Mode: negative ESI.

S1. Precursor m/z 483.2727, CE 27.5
[483.2725, 591] = precursor
[256.2357, 33]
[255.2328, 1000] = C16H31O2-
[227.0324, 37]
[152.9958, 309] = C3H6O5P-
[78.9590, 166] = O3P-
Annotation?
Lipid: LPG 16:0 (C22H45O9P, [M-H]-).

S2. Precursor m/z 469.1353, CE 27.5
[469.1344, 207] = precursor
[301.0930, 201] = C13H17O8-
[167.0350, 1000] = C8H7O4-
[155.0351, 250] = C7H7O4-
[152.0115, 669] = C7H4O4-•
[113.0607, 205] = C6H9O2-
[111.0088, 213] = C5H3O3-
[108.0218, 320] = C6H4O2-•
[61.9883, 573]
[59.0138, 232] = C2H3O2-
What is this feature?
Ion formula C21H25O12-; adduct and structure open. Confidence 0.99.

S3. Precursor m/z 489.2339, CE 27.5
[59.0138, 1000] = C2H3O2-
What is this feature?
Ion formula C23H37O11-; adduct and structure open. Confidence 0.92.

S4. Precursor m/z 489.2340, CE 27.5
[118.9807, 24]
[61.9883, 37]
[59.0138, 1000] = C2H3O2-
Identity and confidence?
Ion formula C23H37O11-; adduct and structure open. Confidence 0.92.

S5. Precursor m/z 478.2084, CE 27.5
[89.0244, 24]
[61.9883, 34]
[59.0138, 1000] = C2H3O2-
What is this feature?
Best ion formula, uncertain: C24H32NO9-. Confidence 0.73.

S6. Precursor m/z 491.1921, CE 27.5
[491.1922, 689] = precursor
[237.1283, 170] = C17H17O-
[223.1490, 1000] = C17H19-
[221.1331, 99] = C17H17-
[119.0350, 89] = C4H7O4-
[113.0244, 79] = C5H5O3-
[101.0244, 139] = C4H5O3-
[89.0244, 187] = C3H5O3-
[71.0138, 211] = C3H3O2-
[59.0137, 504] = C2H3O2-
What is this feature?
Ion C25H31O10-, likely [M-H]- of C25H32O10; structure open. Confidence 0.99.

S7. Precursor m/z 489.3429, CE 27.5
[415.3060, 573] = C23H43O6- (loss of C3H6O2)
[397.2955, 340] = C23H41O5- (loss of C3H8O3)
[341.2693, 609] = C20H37O4-
[323.2587, 568] = C20H35O3-
[280.2724, 39]
[279.2690, 1000] = C19H35O-
[91.0400, 833] = C3H7O3-
[89.0244, 200] = C3H5O3-
[71.0138, 70] = C3H3O2-
[59.0137, 350] = C2H3O2-
What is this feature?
Ion formula C26H49O8-; adduct and structure open. Class: Glycerolipids. Confidence 0.97.

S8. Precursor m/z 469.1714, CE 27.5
[469.1707, 193] = precursor
[383.1347, 70] = C18H23O9- (loss of C4H6O2)
[307.1187, 643] = C16H19O6-
[221.0818, 1000] = C12H13O4-
[177.0920, 483] = C11H13O2-
[159.0814, 54] = C11H11O-
[122.0373, 117] = C7H6O2-•
[103.0401, 189] = C4H7O3-
[85.0295, 41] = C4H5O2-
[59.0138, 49] = C2H3O2-
What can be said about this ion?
Best ion formula, uncertain: C22H29O11-. Confidence 0.89.

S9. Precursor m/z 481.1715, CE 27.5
[319.1180, 163] = C17H19O6-
[272.1024, 52]
[271.0975, 1000] = C16H15O4-
[256.0739, 432] = C15H12O4-•
[241.0505, 614] = C14H9O4-
[213.0559, 75] = C13H9O3-
[153.0557, 49] = C8H9O3-
[116.9286, 90]
[61.9882, 41]
[59.0137, 58] = C2H3O2-
What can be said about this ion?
Ion C23H29O11-, likely [M-H]- of C23H30O11; structure open. Confidence 0.90.
Structure candidates for C23H30O11 [M-H]-, most likely first: COc1cc(C(CO)C(O)c2ccc(OC3OC(CO)C(O)C(O)C3O)c(OC)c2)ccc1O, p=19%; COc1cc(C(O)C(CO)c2ccc(OC3OC(CO)C(O)C(O)C3O)c(OC)c2)ccc1O (in silico), p=7%; other, p=74%

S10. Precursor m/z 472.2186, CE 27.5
[311.0779, 297] = C14H15O8-
[221.0456, 221] = C11H9O5-
[197.0459, 314] = C9H9O5-
[177.0560, 167] = C10H9O3-
[101.0242, 173] = C4H5O3-
[87.0086, 162] = C3H3O3-
[85.0295, 231] = C4H5O2-
[71.0137, 253] = C3H3O2-
[61.9882, 406]
[59.0138, 1000] = C2H3O2-
What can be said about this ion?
Best ion formula, uncertain: C22H34NO10-. Confidence 0.81.

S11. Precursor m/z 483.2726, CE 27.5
[483.2724, 321] = precursor
[256.2363, 35]
[255.2328, 1000] = C16H31O2-
[227.0325, 25]
[152.9958, 139] = C3H6O5P-
[78.9589, 80] = O3P-
Which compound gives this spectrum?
LPG 16:0, C22H45O9P, [M-H]-; lysophosphatidylglycerol by its class-specific fragments.

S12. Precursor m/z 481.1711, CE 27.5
[449.1452, 116] = C22H25O10- (loss of CH4O)
[275.0926, 40] = C15H15O5-
[257.0817, 47] = C15H13O4-
[231.1026, 42] = C14H15O3-
[191.0562, 1000] = C7H11O6-
[187.0762, 68] = C12H11O2-
[173.0457, 50] = C7H9O5-
[93.0346, 109] = C6H5O-
[87.0088, 40] = C3H3O3-
[85.0295, 82] = C4H5O2-
Annotation?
Ion C23H29O11-, likely [M-H]- of C23H30O11; structure open. Confidence 0.99.

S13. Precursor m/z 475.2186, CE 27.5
[415.2348, 78]
[161.0457, 67] = C6H9O5-
[139.0401, 47] = C7H7O3-
[113.0245, 129] = C5H5O3-
[101.0244, 119] = C4H5O3-
[89.0245, 104] = C3H5O3-
[85.0294, 63] = C4H5O2-
[73.0294, 84] = C3H5O2-
[71.0138, 175] = C3H3O2-
[59.0138, 1000] = C2H3O2-
What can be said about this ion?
Ion C22H35O11-, likely [M-H]- of C22H36O11; structure open. Confidence 0.95.

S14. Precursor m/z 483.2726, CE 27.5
[483.2725, 551] = precursor
[256.2360, 29]
[255.2328, 1000] = C16H31O2-
[227.0326, 38]
[152.9957, 250] = C3H6O5P-
[78.9590, 156] = O3P-
What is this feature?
lysophosphatidylglycerol; LPG 16:0; C22H45O9P; [M-H]-.

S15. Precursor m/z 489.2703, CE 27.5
[489.2707, 1000] = precursor
[365.1395, 53]
[327.2174, 245] = C18H31O5-
[127.0765, 45] = C7H11O2-
[113.0244, 52] = C5H5O3-
[101.0244, 95] = C4H5O3-
[89.0244, 101] = C3H5O3-
[85.0295, 39] = C4H5O2-
[71.0138, 136] = C3H3O2-
[59.0138, 316] = C2H3O2-
What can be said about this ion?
Ion C24H41O10-, likely [M-H]- of C24H42O10; structure open. Confidence 0.90.
Structure candidates for C24H42O10 [M-H]-, most likely first: Gliomasolide B, CCCCCC1CCCCCC(OC2OC(CO)C(O)C(O)C2O)CC(O)C(O)C=CC(=O)O1, p=20%; other, p=80%

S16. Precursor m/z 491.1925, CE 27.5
[288.1324, 34]
[287.1289, 1000] = C17H19O4-
[272.1054, 127] = C16H16O4-•
[227.1079, 35]
[196.0894, 47]
[136.0530, 105] = C8H8O2-•
[121.0296, 80] = C7H5O2-
What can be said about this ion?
Ion C25H31O10-, likely [M-H]- of C25H32O10; structure open. Class: Stilbenes. Confidence 0.87.

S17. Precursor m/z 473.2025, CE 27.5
[359.1707, 344] = C17H27O8-
[161.0456, 140] = C6H9O5-
[119.0350, 73] = C4H7O4-
[113.0245, 244] = C5H5O3-
[101.0244, 165] = C4H5O3-
[89.0244, 146] = C3H5O3-
[85.0296, 73] = C4H5O2-
[73.0294, 86] = C3H5O2-
[71.0138, 222] = C3H3O2-
[59.0138, 1000] = C2H3O2-
Best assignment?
Ion formula C22H33O11-; adduct and structure open. Confidence 1.00.

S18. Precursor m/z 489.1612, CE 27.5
[409.1139, 32]
[213.0768, 177] = C10H13O5-
[165.0556, 1000] = C9H9O3-
[150.0323, 384] = C8H6O3-•
[122.0374, 38]
[115.9206, 29]
[113.0245, 95] = C5H5O3-
[82.9542, 95]
[71.0138, 27]
[59.0138, 37]
Identity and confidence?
Ion formula C21H29O13-; adduct and structure open. Class: Organooxygen compounds. Confidence 1.00.

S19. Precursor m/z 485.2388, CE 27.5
[179.0561, 102] = C6H11O6-
[161.0454, 243] = C6H9O5-
[119.0350, 114] = C4H7O4-
[113.0245, 1000] = C5H5O3-
[101.0244, 228] = C4H5O3-
[89.0244, 219] = C3H5O3-
[85.0294, 142] = C4H5O2-
[71.0138, 363] = C3H3O2-
[69.0346, 151] = C4H5O-
[59.0138, 313] = C2H3O2-
Which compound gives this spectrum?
Ion formula C24H37O10-; adduct and structure open. Confidence 0.94.

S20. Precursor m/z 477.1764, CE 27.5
[273.1132, 109] = C16H17O4-
[255.1024, 420] = C16H15O3-
[161.0457, 90] = C6H9O5-
[113.0245, 123] = C5H5O3-
[107.0503, 154] = C7H7O-
[101.0244, 554] = C4H5O3-
[83.0138, 211] = C4H3O2-
[73.0294, 996] = C3H5O2-
[71.0138, 307] = C3H3O2-
[59.0138, 1000] = C2H3O2-
Annotation?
Ion C24H29O10-, likely [M-H]- of C24H30O10; structure open. Confidence 0.99.

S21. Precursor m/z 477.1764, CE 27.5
[274.1167, 23]
[273.1130, 469] = C16H17O4-
[255.1024, 60] = C16H15O3-
[107.0503, 1000] = C7H7O-
[59.0138, 21]
Which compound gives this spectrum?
Ion C24H29O10-, likely [M-H]- of C24H30O10; structure open. Confidence 0.88.

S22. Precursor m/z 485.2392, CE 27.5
[371.2071, 285] = C19H31O7-
[161.0456, 202] = C6H9O5-
[119.0350, 174] = C4H7O4-
[113.0245, 1000] = C5H5O3-
[101.0244, 274] = C4H5O3-
[89.0244, 329] = C3H5O3-
[85.0295, 138] = C4H5O2-
[71.0138, 381] = C3H3O2-
[69.0346, 167] = C4H5O-
[59.0138, 433] = C2H3O2-
Best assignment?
Ion formula C24H37O10-; adduct and structure open. Confidence 0.94.

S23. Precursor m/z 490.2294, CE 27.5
[447.2235, 1000] = C21H35O10- (loss of HNCO)
[315.1813, 148] = C16H27O6-
[161.0455, 116] = C6H9O5-
[113.0245, 140] = C5H5O3-
[101.0244, 228] = C4H5O3-
[89.0244, 104] = C3H5O3-
[85.0295, 134] = C4H5O2-
[73.0294, 156] = C3H5O2-
[71.0138, 295] = C3H3O2-
[59.0138, 179] = C2H3O2-
What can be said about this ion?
Best ion formula, uncertain: C22H36NO11-. Confidence 0.53.

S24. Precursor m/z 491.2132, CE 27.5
[447.2227, 121] = C21H35O10- (loss of CO2)
[387.2017, 159] = C19H31O8-
[116.9286, 71]
[113.0244, 116] = C5H5O3-
[101.0244, 153] = C4H5O3-
[89.0244, 139] = C3H5O3-
[73.0294, 133] = C3H5O2-
[71.0138, 186] = C3H3O2-
[61.9883, 97]
[59.0138, 1000] = C2H3O2-
Best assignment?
Ion formula C22H35O12-; adduct and structure open. Class: Prenol lipids. Confidence 0.99.

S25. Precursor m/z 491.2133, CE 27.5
[447.2233, 781] = C21H35O10- (loss of CO2)
[191.0559, 84] = C7H11O6-
[153.1285, 88] = C10H17O-
[139.0401, 283] = C7H7O3-
[113.0245, 126] = C5H5O3-
[101.0245, 332] = C4H5O3-
[89.0244, 131] = C3H5O3-
[73.0294, 407] = C3H5O2-
[71.0138, 373] = C3H3O2-
[59.0138, 1000] = C2H3O2-
Which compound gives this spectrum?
Ion formula C22H35O12-; adduct and structure open. Class: Prenol lipids. Confidence 1.00.

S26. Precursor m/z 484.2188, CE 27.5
[484.2190, 1000] = precursor
[466.2077, 112] = C23H32NO9- (loss of H2O)
[452.1924, 234] = C22H30NO9- (loss of CH4O)
[434.1819, 767] = C22H28NO8- (loss of CH6O2)
[416.1711, 84] = C22H26NO7- (loss of CH8O3)
[406.1870, 167] = C21H28NO7- (loss of C2H6O3)
[348.1452, 195] = C18H22NO6-
[111.0088, 320] = C5H3O3-
[87.0088, 98] = C3H3O3-
[57.0345, 227] = C3H5O-
Best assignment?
Ion C23H34NO10-, likely [M-H]- of C23H35NO10; structure open. Confidence 0.97.

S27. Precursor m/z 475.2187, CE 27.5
[475.2203, 551] = precursor
[313.1656, 662] = C16H25O6-
[161.0456, 433] = C6H9O5-
[113.0245, 404] = C5H5O3-
[101.0244, 1000] = C4H5O3-
[89.0244, 312] = C3H5O3-
[85.0295, 463] = C4H5O2-
[73.0295, 361] = C3H5O2-
[71.0138, 869] = C3H3O2-
[59.0138, 863] = C2H3O2-
Best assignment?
Ion formula C22H35O11-; adduct and structure open. Confidence 1.00.

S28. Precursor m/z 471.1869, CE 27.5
[201.0405, 202] = C8H9O6-
[161.0456, 171] = C6H9O5-
[139.0400, 428] = C7H7O3-
[113.0245, 163] = C5H5O3-
[101.0244, 450] = C4H5O3-
[83.0501, 197] = C5H7O-
[83.0138, 122] = C4H3O2-
[73.0294, 625] = C3H5O2-
[71.0138, 261] = C3H3O2-
[59.0138, 1000] = C2H3O2-
Identity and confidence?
Ion formula C22H31O11-; adduct and structure open. Confidence 0.99.

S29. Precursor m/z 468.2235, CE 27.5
[468.2231, 1000] = precursor
[450.2111, 154]
[436.1972, 603] = C22H30NO8- (loss of CH4O)
[350.1608, 129] = C18H24NO6-
[192.0593, 101]
[191.0559, 198] = C7H11O6-
[127.0401, 205] = C6H7O3-
[112.0167, 147] = C5H4O3-•
[61.9883, 107]
[57.0345, 229] = C3H5O-
Annotation?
Ion formula C23H34NO9-; adduct and structure open. Confidence 0.93.

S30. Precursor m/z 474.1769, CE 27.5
[228.1111, 38]
[227.1077, 1000] = C15H15O2-
[136.0529, 93]
[59.0138, 22]
Annotation?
Best ion formula, uncertain: C24H28NO9-. Confidence 0.72.

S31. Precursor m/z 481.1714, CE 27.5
[206.0902, 38]
[205.0869, 1000] = C12H13O3-
[173.0453, 21]
[161.0973, 372] = C11H13O-
[150.0324, 24]
[106.0424, 232] = C7H6O-•
[93.0345, 20]
Annotation?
Ion C23H29O11-, likely [M-H]- of C23H30O11; structure open. Confidence 0.98.
Structure candidates for C23H30O11 [M-H]-, most likely first: C=C(C(=O)OCC1OC(OC(=O)c2ccc(O)c(CC=C(C)C)c2)C(O)C(O)C1O)C(O)CO (in silico), p=8%; COC(=O)CCC(=O)OCC1OC(Oc2ccc(C(=O)O)cc2CC=C(C)C)C(O)C(O)C1O (in silico), p=4%; other, p=88%

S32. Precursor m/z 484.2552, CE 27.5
[257.9991, 67]
[139.0401, 985] = C7H7O3-
[113.0242, 105] = C5H5O3-
[95.0504, 148] = C6H7O-
[89.0245, 111] = C3H5O3-
[82.9541, 168]
[71.0137, 113] = C3H3O2-
[61.9882, 122]
[59.0137, 1000] = C2H3O2-
What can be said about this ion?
Best ion formula, uncertain: C24H38NO9-. Confidence 0.73.

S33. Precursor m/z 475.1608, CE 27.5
[272.1006, 46]
[271.0974, 1000] = C16H15O4-
[256.0734, 57]
[255.0661, 249] = C15H11O4-
[241.0503, 36]
[240.0427, 81]
[197.0608, 32]
[59.0138, 23]
Which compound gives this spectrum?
Ion C24H27O10-, likely [M-H]- of C24H28O10; structure open. Confidence 0.99.

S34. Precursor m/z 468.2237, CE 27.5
[468.2238, 1000] = precursor
[450.2133, 336] = C23H32NO8- (loss of H2O)
[302.1765, 110] = C18H24NO3-
[258.1863, 55] = C17H24NO-
[248.1284, 88] = C14H18NO3-
[115.9209, 78]
[100.9335, 92]
[87.0088, 124] = C3H3O3-
[61.9883, 79]
[57.0345, 242] = C3H5O-
What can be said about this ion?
Best ion formula, uncertain: C23H34NO9-. Confidence 0.62.

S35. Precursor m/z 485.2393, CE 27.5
[371.2067, 379] = C19H31O7-
[161.0457, 169] = C6H9O5-
[139.0401, 264] = C7H7O3-
[113.0245, 803] = C5H5O3-
[101.0244, 277] = C4H5O3-
[89.0244, 225] = C3H5O3-
[85.0295, 138] = C4H5O2-
[71.0138, 369] = C3H3O2-
[69.0345, 123] = C4H5O-
[59.0138, 1000] = C2H3O2-
Annotation?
Ion formula C24H37O10-; adduct and structure open. Confidence 0.94.

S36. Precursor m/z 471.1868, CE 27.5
[471.1875, 217] = precursor
[411.1660, 163] = C20H27O9- (loss of C2H4O2)
[309.1339, 133] = C16H21O6-
[247.1340, 99] = C15H19O3-
[229.1232, 165] = C15H17O2-
[205.1231, 270] = C13H17O2-
[187.1127, 276] = C13H15O-
[101.0245, 89] = C4H5O3-
[71.0138, 124] = C3H3O2-
[59.0138, 1000] = C2H3O2-
What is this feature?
Ion formula C22H31O11-; adduct and structure open. Confidence 1.00.

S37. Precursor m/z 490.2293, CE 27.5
[447.2234, 1000] = C21H35O10- (loss of HNCO)
[315.1809, 123] = C16H27O6-
[161.0454, 141] = C6H9O5-
[113.0244, 140] = C5H5O3-
[101.0244, 245] = C4H5O3-
[89.0244, 105] = C3H5O3-
[85.0295, 171] = C4H5O2-
[73.0294, 172] = C3H5O2-
[71.0138, 359] = C3H3O2-
[59.0138, 362] = C2H3O2-
What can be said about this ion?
Best ion formula, uncertain: C22H36NO11-. Confidence 0.53.

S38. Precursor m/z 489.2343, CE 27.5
[447.2234, 97] = C21H35O10- (loss of C2H2O)
[429.2126, 126] = C21H33O9- (loss of C2H4O2)
[125.0609, 22]
[113.0245, 54] = C5H5O3-
[101.0244, 36]
[87.0088, 63] = C3H3O3-
[85.0295, 51] = C4H5O2-
[73.0295, 26]
[71.0138, 54] = C3H3O2-
[59.0138, 1000] = C2H3O2-
Annotation?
Ion formula C23H37O11-; adduct and structure open. Confidence 0.92.

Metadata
Source given for the study: Stemona japonica
Instrument: Q Exactive
Title: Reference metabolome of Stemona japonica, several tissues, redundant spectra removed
